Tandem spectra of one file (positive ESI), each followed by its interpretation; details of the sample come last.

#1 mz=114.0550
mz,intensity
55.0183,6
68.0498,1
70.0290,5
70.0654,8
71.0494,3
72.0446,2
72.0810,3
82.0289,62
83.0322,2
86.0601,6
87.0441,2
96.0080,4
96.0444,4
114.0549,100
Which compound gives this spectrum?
Likely formula C5H7NO2 ([M+H]+, ion C5H8NO2+). RT 0.4 min.
Candidates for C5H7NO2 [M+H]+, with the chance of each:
  2-methoxy-1H-pyrrol-3-ol, COc1[nH]ccc1O: 11%
  3-methoxy-1,3-dihydropyrrol-2-one, COC1C=CNC1=O: 7%
  2-methoxy-1,2-dihydropyrrol-5-one, COC1C=CC(=O)N1 (in silico): 6%
  4-methoxy-4H-oxazine, COC1C=CON=C1: 5%
  COC(=O)C=CC=N (in silico): 3%
  something else: 68%
Peaks:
  114.0549 precursor
  96.0444 C5H6NO+ (H2O lost)
  86.0601 C4H8NO+ (CO lost)
  82.0289 C4H4NO+ (CH4O lost)
  71.0494 C4H7O+ (HNCO lost)
  70.0654 C4H8N+ (CO2 lost)
  70.0290 C3H4NO+ (C2H4O lost)
  55.0183 C3H3O+ (C2H5NO lost)

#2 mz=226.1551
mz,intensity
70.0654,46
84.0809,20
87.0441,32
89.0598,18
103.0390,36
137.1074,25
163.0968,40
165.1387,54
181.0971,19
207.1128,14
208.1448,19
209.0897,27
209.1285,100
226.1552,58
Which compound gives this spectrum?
Ion formula C11H20N3O2+; adduct and structure open. RT 0.4 min.
Peaks:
  226.1552 precursor
  209.1285 C11H17N2O2+ (NH3 lost)
  208.1448 C11H18N3O+ (H2O lost)
  181.0971 C9H13N2O2+ (C2H7N lost)
  165.1387 C10H17N2+ (CH3NO2 lost)
  137.1074 C8H13N2+ (C3H7NO2 lost)
  87.0441 C4H7O2+
  84.0809 C5H10N+
  70.0654 C4H8N+

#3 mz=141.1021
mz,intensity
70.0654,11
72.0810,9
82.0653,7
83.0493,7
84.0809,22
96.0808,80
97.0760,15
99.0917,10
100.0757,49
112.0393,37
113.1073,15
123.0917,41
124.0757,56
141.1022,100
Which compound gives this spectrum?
Ion formula C7H13N2O+; adduct and structure open. RT 0.4 min.
Peaks:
  141.1022 precursor
  124.0757 C7H10NO+ (NH3 lost)
  123.0917 C7H11N2+ (H2O lost)
  113.1073 C6H13N2+ (CO lost)
  100.0757 C5H10NO+ (C2H3N lost)
  99.0917 C5H11N2+ (C2H2O lost)
  97.0760 C5H9N2+ (C2H4O lost)
  96.0808 C6H10N+ (CH3NO lost)
  84.0809 C5H10N+ (C2H3NO lost)
  83.0493 C5H7O+ (C2H6N2 lost)
  82.0653 C5H8N+ (C2H5NO lost)
  72.0810 C4H10N+ (C3H3NO lost)
  70.0654 C4H8N+ (C3H5NO lost)

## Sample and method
Sample origin: Homo sapiens
Acquired on: Q Exactive
Study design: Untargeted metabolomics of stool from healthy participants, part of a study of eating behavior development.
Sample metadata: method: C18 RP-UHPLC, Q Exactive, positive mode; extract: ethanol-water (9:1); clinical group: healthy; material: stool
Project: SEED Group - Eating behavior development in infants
